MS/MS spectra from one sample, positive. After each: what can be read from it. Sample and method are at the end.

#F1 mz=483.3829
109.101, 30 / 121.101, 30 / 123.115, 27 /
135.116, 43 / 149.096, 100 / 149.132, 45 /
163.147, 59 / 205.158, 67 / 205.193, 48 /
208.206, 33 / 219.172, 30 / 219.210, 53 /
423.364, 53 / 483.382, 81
Ion C32H51O3+, likely [M+H]+ of C32H50O3; structure open. Retention time: 531 s.
Assigned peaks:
109.101 C8H13+
121.101 C9H13+
135.116 C10H15+
149.096 C10H13O+
149.132 C11H17+
205.158 C14H21O+
219.210 C16H27+
483.382 C32H51O3+ (precursor)

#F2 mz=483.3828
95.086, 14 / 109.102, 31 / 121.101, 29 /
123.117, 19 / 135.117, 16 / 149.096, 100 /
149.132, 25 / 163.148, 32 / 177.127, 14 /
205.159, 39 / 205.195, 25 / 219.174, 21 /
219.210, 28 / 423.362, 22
Ion C32H51O3+, likely [M+H]+ of C32H50O3; structure open. Retention time: 533 s.
Assigned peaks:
95.086 C7H11+
109.102 C8H13+
121.101 C9H13+
123.117 C9H15+
135.117 C10H15+
149.096 C10H13O+
149.132 C11H17+
163.148 C12H19+
177.127 C12H17O+
205.159 C14H21O+
205.195 C15H25+
219.174 C15H23O+
219.210 C16H27+
423.362 C30H47O+ (C2H4O2 lost)

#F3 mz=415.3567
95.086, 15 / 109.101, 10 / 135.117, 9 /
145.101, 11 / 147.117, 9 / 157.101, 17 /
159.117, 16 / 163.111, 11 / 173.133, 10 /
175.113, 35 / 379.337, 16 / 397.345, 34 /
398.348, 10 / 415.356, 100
Ion C28H47O2+, likely [M+H]+ of C28H46O2; structure open. Class: Steroids and steroid derivatives. Retention time: 503 s.
Assigned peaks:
95.086 C7H11+
109.101 C8H13+
135.117 C10H15+
145.101 C11H13+
147.117 C11H15+
157.101 C12H13+
159.117 C12H15+
163.111 C11H15O+
173.133 C13H17+
175.113 C12H15O+
379.337 C28H43+ (2 H2O lost)
397.345 C28H45O+ (H2O lost)
415.356 C28H47O2+ (precursor)
Candidates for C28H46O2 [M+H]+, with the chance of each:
17% CC(C)C(C)CCC(C)C1CCC2C3C(C=O)=C4CC(O)CCC4(C)C3CCC12C
12% 7-Ketocampesterol, CC(C)C(C)CCC(C)C1CCC2C3C(=O)C=C4CC(O)CCC4(C)C3CCC12C
3% CCC(CCCC1CCC2C3C(=O)C=C4CC(O)CCC4(C)C3CCC12C)C(C)C
68% none of these

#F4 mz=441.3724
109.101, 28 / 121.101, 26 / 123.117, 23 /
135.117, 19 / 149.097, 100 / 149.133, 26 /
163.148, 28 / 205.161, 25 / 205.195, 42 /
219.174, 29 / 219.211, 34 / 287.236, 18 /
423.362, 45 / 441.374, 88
Composition C30H49O2+; not identified further. Class: Prenol lipids. Retention time: 492 s.
Assigned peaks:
109.101 C8H13+
121.101 C9H13+
123.117 C9H15+
135.117 C10H15+
149.097 C10H13O+
149.133 C11H17+
163.148 C12H19+
205.195 C15H25+
219.174 C15H23O+
219.211 C16H27+
287.236 C20H31O+
423.362 C30H47O+ (H2O lost)
441.374 C30H49O2+ (precursor)

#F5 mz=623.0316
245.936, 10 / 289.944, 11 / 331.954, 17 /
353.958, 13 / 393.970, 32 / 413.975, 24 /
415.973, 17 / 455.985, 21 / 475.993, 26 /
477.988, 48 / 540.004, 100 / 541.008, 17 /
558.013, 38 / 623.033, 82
Unknown. Retention time: 571 s.

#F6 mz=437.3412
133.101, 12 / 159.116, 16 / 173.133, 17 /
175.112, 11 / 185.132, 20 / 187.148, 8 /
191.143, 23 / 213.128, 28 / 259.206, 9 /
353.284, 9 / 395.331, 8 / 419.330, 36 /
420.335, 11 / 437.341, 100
Composition C30H45O2+; not identified further. Class: Prenol lipids. Retention time: 496 s.
Assigned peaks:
133.101 C10H13+
159.116 C12H15+
173.133 C13H17+
175.112 C12H15O+
185.132 C14H17+
187.148 C14H19+
191.143 C13H19O+
213.128 C15H17O+
259.206 C18H27O+
353.284 C25H37O+ (C5H8O lost)
395.331 C28H43O+ (C2H2O lost)
419.330 C30H43O+ (H2O lost)
437.341 C30H45O2+ (precursor)

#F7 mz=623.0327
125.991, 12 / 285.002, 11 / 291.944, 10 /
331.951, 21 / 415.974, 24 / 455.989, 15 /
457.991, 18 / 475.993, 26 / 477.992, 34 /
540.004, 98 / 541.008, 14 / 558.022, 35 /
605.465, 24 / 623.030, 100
No confident match or formula. Retention time: 606 s.

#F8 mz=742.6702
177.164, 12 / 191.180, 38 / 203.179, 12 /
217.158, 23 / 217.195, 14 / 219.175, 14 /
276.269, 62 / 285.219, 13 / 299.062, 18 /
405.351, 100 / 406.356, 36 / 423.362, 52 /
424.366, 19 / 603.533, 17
Composition C48H88NO4+; not identified further. Retention time: 543 s.
Assigned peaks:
177.164 C13H21+
191.180 C14H23+
203.179 C15H23+
217.158 C15H21O+
217.195 C16H25+
219.175 C15H23O+
276.269 C19H34N+
405.351 C30H45+
603.533 C39H71O4+

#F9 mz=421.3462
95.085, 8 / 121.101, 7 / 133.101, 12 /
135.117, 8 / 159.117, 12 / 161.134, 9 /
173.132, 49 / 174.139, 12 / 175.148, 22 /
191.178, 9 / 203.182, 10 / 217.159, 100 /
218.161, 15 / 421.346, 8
Composition C30H45O+; not identified further. Retention time: 523 s.
Assigned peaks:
95.085 C7H11+
121.101 C9H13+
133.101 C10H13+
135.117 C10H15+
159.117 C12H15+
173.132 C13H17+
175.148 C13H19+
191.178 C14H23+
217.159 C15H21O+
421.346 C30H45O+ (precursor)

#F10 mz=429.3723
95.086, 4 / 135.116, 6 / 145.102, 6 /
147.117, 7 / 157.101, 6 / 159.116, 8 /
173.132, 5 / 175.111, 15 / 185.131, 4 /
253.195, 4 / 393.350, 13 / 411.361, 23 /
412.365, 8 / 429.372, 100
Composition C29H49O2+; not identified further. Class: Steroids and steroid derivatives. Retention time: 515 s.
Assigned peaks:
95.086 C7H11+
135.116 C10H15+
145.102 C11H13+
147.117 C11H15+
157.101 C12H13+
159.116 C12H15+
173.132 C13H17+
175.111 C12H15O+
185.131 C14H17+
393.350 C29H45+ (2 H2O lost)
411.361 C29H47O+ (H2O lost)
429.372 C29H49O2+ (precursor)

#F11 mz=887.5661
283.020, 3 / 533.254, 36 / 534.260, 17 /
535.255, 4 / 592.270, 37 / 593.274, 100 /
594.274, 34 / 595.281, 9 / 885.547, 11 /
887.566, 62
Ion C55H75N4O6+, likely [M+H]+ of C55H74N4O6; structure open. Class: Tetrapyrroles and derivatives. Retention time: 612 s.
Assigned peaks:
533.254 C33H33N4O3+
592.270 C37H38NO6+
593.274 C35H37N4O5+
594.274 C36H38N2O6+•
887.566 C55H75N4O6+ (precursor)

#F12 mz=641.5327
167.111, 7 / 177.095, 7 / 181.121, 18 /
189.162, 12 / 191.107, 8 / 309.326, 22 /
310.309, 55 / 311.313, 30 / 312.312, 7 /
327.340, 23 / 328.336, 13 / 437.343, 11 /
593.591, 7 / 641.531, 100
No confident match or formula. Retention time: 572 s.

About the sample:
Organism or sample type: Atta texana
MS platform: maXis
Study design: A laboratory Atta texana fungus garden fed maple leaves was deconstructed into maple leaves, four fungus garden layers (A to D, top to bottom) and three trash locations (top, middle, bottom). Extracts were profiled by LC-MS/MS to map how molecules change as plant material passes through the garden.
Extract: dichloromethane-methanol (2:1)
Material: ant trash material
Setting: trash location TB
Method: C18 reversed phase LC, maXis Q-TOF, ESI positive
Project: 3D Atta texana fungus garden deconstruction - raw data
